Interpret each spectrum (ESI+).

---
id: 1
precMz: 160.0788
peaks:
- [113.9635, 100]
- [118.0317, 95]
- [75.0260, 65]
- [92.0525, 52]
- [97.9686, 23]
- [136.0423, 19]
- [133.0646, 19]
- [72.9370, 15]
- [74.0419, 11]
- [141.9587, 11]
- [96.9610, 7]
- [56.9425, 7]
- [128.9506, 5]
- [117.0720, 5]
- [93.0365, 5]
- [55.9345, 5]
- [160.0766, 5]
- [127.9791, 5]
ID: Unknown. Elutes at 7.5 min.

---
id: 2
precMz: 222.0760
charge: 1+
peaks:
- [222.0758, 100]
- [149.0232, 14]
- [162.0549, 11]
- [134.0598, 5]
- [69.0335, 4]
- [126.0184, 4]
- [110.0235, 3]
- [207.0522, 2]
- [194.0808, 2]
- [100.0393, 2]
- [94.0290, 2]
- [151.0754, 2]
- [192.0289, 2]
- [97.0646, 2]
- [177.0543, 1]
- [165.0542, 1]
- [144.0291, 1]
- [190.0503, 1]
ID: Fragments: 162.0549 C9H8NO2+, 149.0232 C8H5O3+, 134.0598 C8H8NO+, 126.0184 C5H4NO3+, 110.0235 C5H4NO2+, 69.0335 C4H5O+. The ion is C11H12NO4+. Elutes at 7.6 min.

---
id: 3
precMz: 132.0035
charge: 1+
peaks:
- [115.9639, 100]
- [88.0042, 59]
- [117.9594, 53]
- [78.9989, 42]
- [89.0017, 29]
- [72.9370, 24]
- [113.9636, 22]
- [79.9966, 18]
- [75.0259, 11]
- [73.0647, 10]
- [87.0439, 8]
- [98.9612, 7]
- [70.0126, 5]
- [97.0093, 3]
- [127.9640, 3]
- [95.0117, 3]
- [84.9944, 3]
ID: Unassigned. Elutes at 8.9 min.

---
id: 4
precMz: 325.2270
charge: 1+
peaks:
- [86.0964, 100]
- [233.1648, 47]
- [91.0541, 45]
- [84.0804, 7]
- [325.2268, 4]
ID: Best structure, with high confidence: Denatonium, CC[N+](CC)(CC(=O)Nc1c(C)cccc1C)Cc1ccccc1 (C21H29N2O, [M]+). Likely class: Carboxylic acids and derivatives. Elutes at 9.0 min.
Possible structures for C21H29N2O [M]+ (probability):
- 0.90 Denatonium, CC[N+](CC)(CC(=O)Nc1c(C)cccc1C)Cc1ccccc1
- 0.10 not listed

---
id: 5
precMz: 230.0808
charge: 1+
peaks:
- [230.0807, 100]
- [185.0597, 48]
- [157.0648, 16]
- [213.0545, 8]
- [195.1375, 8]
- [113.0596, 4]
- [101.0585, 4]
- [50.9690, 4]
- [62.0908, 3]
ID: Fragments: 213.0545 C13H9O3+, 185.0597 C12H9O2+, 157.0648 C11H9O+. The ion is C13H12NO3+. Elutes at 9.7 min.

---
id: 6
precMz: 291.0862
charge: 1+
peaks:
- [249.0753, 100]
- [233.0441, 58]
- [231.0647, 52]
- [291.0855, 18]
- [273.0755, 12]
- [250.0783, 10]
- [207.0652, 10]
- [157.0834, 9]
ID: Main product ions: 273.0755 C15H13O5+, 249.0753 C13H13O5+, 233.0441 C12H9O5+, 231.0647 C13H11O4+, 207.0652 C11H11O4+. [M+H]+, C15H14O6, COc1cc(O)cc2cc3c(c(O)c12)C(=O)CC(C)(O)O3, Fonsecin [level 2]. (Organoheterocyclic compounds > Naphthopyrans). Elutes at 9.8 min.

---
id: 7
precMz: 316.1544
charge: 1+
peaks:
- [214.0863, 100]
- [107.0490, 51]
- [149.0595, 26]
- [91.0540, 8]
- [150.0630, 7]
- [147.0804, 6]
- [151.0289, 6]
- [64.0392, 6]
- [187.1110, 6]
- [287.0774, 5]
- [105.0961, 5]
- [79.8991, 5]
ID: Ion formula probably C18H22NO4+. Elutes at 9.9 min.

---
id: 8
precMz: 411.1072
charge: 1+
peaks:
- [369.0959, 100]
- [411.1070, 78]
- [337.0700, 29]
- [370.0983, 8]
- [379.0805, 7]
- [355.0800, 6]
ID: Ion C22H19O8+, likely [M+H]+ of C22H18O8; structure open. Likely class: Coumarins and derivatives. Elutes at 9.9 min.
Possible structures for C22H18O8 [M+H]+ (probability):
- 0.17 Orlandin, COc1cc(=O)oc2c(-c3c(O)cc(C)c4c(OC)cc(=O)oc34)c(O)cc(C)c12
- 0.09 COc1cc(C)c2c(O)cc(=O)oc2c1-c1c(OC)cc(C)c2c(O)cc(=O)oc12
- 0.04 COc1cc(C)c2c(OC)cc(=O)oc2c1-c1c(O)cc(C)c2c(O)cc(=O)oc12 (in silico)
- 0.70 not listed

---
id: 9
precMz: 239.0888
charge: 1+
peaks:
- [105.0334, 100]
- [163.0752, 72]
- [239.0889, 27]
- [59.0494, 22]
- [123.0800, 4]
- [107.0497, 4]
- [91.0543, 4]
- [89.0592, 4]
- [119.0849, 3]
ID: The ion is C10H16NaO5+. This ion alone may not settle the call. Elutes at 10.0 min.

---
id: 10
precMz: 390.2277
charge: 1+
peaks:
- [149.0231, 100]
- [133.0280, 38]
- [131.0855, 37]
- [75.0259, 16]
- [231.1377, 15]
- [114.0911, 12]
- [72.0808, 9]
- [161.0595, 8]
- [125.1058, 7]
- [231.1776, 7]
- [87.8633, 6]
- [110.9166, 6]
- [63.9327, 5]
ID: Fragments: 231.1377 C15H19O2+, 149.0231 C8H5O3+, 133.0280 C8H5O2+, 131.0855 C10H11+. The ion is C22H32NO5+. Elutes at 10.2 min.

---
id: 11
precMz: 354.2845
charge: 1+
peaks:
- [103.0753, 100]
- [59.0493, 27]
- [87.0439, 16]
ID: Ion C17H40NO6+, likely [M+NH4]+ of C17H36O6; structure open. Likely class: Organooxygen compounds. Elutes at 10.6 min.
Possible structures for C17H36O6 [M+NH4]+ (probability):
- 0.42 CCCCOCCOCCOCOCCOCCOCCCC
- 0.58 not listed

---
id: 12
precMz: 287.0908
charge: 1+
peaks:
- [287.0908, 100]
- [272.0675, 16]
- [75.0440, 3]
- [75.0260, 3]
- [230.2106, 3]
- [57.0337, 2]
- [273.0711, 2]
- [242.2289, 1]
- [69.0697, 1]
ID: Fragment formulas: 75.0440 C3H7O2+, 69.0697 C5H9+, 57.0337 C3H5O+. Ion C16H15O5+, likely [M+H]+ of C16H14O5; structure open. Elutes at 10.8 min.

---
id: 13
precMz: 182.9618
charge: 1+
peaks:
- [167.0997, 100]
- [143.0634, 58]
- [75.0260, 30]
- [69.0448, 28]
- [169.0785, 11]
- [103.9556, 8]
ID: No annotation. Elutes at 11.7 min.

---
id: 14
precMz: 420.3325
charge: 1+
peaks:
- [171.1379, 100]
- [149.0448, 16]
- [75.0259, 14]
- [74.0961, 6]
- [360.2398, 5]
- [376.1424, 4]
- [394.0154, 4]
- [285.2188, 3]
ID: Fragment formulas: 171.1379 C10H19O2+, 149.0448 C5H9O5+. Ion C22H46NO6+, likely [M+NH4]+ of C22H42O6; structure open. Elutes at 11.9 min.
Possible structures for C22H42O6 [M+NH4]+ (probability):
- 0.22 Triethylene glycol bis(2-ethylhexanoate), CCCCC(CC)C(=O)OCCOCCOCCOC(=O)C(CC)CCCC
- 0.04 2-[2-(2-octanoyloxyethoxy)ethoxy]ethyl octanoate, CCCCCCCC(=O)OCCOCCOCCOC(=O)CCCCCCC
- 0.74 not listed

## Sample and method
Listed for the study as a whole: Aspergillaceae sp., Meruliaceae sp.
Mass spectrometer: Q Exactive Plus
Extract: ethanol swab extract
Method: reverse phase LC-MS/MS, Q Exactive Plus
Material: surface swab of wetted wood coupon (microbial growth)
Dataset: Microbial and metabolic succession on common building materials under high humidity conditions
